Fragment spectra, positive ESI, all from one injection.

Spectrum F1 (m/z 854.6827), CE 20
  111.1172[6] "C8H15+"
  135.1136[7]
  147.1158[8] "C11H15+"
  161.1322[10] "C12H17+"
  184.0747[11] "C12H10NO+"
  243.2080[6] "C18H27+"
  395.3644[23] "C29H47+"
  396.3727[8]
  397.3827[100] "C29H49+"
  398.3816[32] "C28H48N+"
Result: Composition C53H92NO7+; not identified further. Class: Steroids and steroid derivatives. Estimated probability 0.96. RT = 5.6 min

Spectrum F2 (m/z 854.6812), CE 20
  135.1062[7]
  147.1164[8] "C11H15+"
  184.0745[27] "C12H10NO+"
  261.2583[10] "C19H33+"
  395.3619[28]
  396.3724[8]
  397.3420[7] "C28H45O+"
  397.3797[100] "C29H49+"
  398.3907[36]
  854.6752[12]
Result: Composition C53H92NO7+; not identified further. Class: Steroids and steroid derivatives. Estimated probability 1.00. RT = 5.6 min

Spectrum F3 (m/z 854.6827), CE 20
  135.1166[8] "C10H15+"
  147.1169[10] "C11H15+"
  161.1326[7] "C12H17+"
  184.0728[11]
  203.1784[7] "C15H23+"
  257.2225[8]
  395.3615[27]
  395.3771[9]
  397.3822[100] "C29H49+"
  398.3815[45] "C28H48N+"
Result: Composition C53H92NO7+; not identified further. Class: Steroids and steroid derivatives. Estimated probability 0.96. RT = 5.6 min

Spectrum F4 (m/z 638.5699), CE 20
  263.2235[16] "C14H31O4+"
  268.2611[12] "C17H34NO+"
  337.2737[78] "C21H37O3+"
  338.2779[25]
  341.3064[100] "C21H41O3+"
  342.3023[18] "C20H40NO3+"
  603.5034[13]
  603.5330[42] "C39H71O4+"
  604.5358[10]
  605.5460[10]
Result: Lipid: DG 18:0_18:2 (C39H72O5, [M+NH4]+). RT = 5.6 min

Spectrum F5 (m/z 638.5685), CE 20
  109.1018[15] "C8H13+"
  123.1170[19] "C9H15+"
  337.2708[83] "C21H37O3+"
  338.2702[23] "C20H36NO3+"
  341.2984[59]
  341.3140[35]
  342.3088[25]
  603.5305[100] "C39H71O4+"
  604.5448[41]
  622.6108[24]
Result: Composition C39H76NO5+; not identified further. Class: Glycerolipids. Estimated probability 0.90. RT = 5.6 min

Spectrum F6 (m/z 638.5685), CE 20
  155.1419[21] "C10H19O+"
  263.2456[17]
  285.2755[10] "C18H37O2+"
  337.2757[100] "C21H37O3+"
  338.2762[13]
  339.2769[8]
  341.2984[84]
  341.3127[26]
  603.5287[89] "C39H71O4+"
  604.5353[22] "C38H70NO4+"
Result: Composition C39H76NO5+; not identified further. Class: Glycerolipids. Estimated probability 1.00. RT = 5.6 min

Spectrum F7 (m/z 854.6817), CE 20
  147.1166[8] "C11H15+"
  161.1277[7]
  184.0732[9]
  243.2134[7] "C18H27+"
  257.2276[8] "C19H29+"
  297.2613[7]
  395.3684[20] "C29H47+"
  396.3690[6]
  397.3815[100] "C29H49+"
  398.3835[39]
Result: Ion C53H92NO7+, likely [M+NH4]+ of C53H88O7; structure open. Class: Steroids and steroid derivatives. Estimated probability 0.92. RT = 5.6 min.
Ranked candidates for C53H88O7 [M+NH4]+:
CCCCCC=CCC=CCC=CCCCCC(=O)OCC1OC(OC2CCC3(C)C(=CCC4C3CCC3(C)C(C(C)CCC(CC)C(C)C)CCC43)C2)C(O)C(O)C1O (in silico): 0.15
none of these: 0.85

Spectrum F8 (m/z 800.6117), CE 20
  659.5952[100] "C43H79O4+"
  660.6021[53] "C39H83NO4P+"
  661.5869[9] "C39H82O5P+"
  661.6301[11]
Result: Level 3: PE 40:2 | C45H86NO8P | [M+H]+. RT = 5.6 min

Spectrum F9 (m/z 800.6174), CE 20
  236.1683[5]
  463.0630[5]
  659.5959[100] "C43H79O4+"
  660.5956[39] "C42H78NO4+"
  661.6171[7] "C43H81O4+"
  800.6237[4] "precursor"
Result: Level 3: PE 40:2 | C45H86NO8P | [M+H]+. Only the total of carbons and double bonds is known. RT = 5.6 min

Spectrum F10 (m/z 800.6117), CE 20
  123.1170[4] "C9H15+"
  263.2363[5] "C18H31O+"
  659.5940[100] "C43H79O4+"
  660.5968[45]
  661.5944[7]
Result: Fragments are those of a phosphatidylethanolamine. Mass fits PE 40:2, C45H86NO8P, as [M+H]+. RT = 5.6 min

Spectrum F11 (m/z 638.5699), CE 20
  135.1153[19] "C10H15+"
  190.1678[9]
  337.2704[92] "C21H37O3+"
  338.2797[14]
  341.3061[100] "C21H41O3+"
  342.3066[11]
  603.4971[11]
  603.5330[55] "C39H71O4+"
  604.5245[17] "C38H70NO4+"
  604.5461[31]
Result: Fragments are those of a diacylglycerol. Mass fits DG 18:0_18:2, C39H72O5, as [M+NH4]+. RT = 5.6 min

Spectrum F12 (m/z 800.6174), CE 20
  659.5953[100] "C43H79O4+"
  660.5957[51] "C42H78NO4+"
  661.5314[4]
  661.6057[7]
  800.6055[10]
Result: Lipid: PE 40:2 (C45H86NO8P, [M+H]+). RT = 5.5 min

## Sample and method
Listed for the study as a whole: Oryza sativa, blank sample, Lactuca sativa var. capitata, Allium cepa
Instrument: Waters Xevo G2 Q-Tof
This injection: tissue: leaf, stem; growth med: soil (promix and vermiculite); cultivar: Coconut ice
Project: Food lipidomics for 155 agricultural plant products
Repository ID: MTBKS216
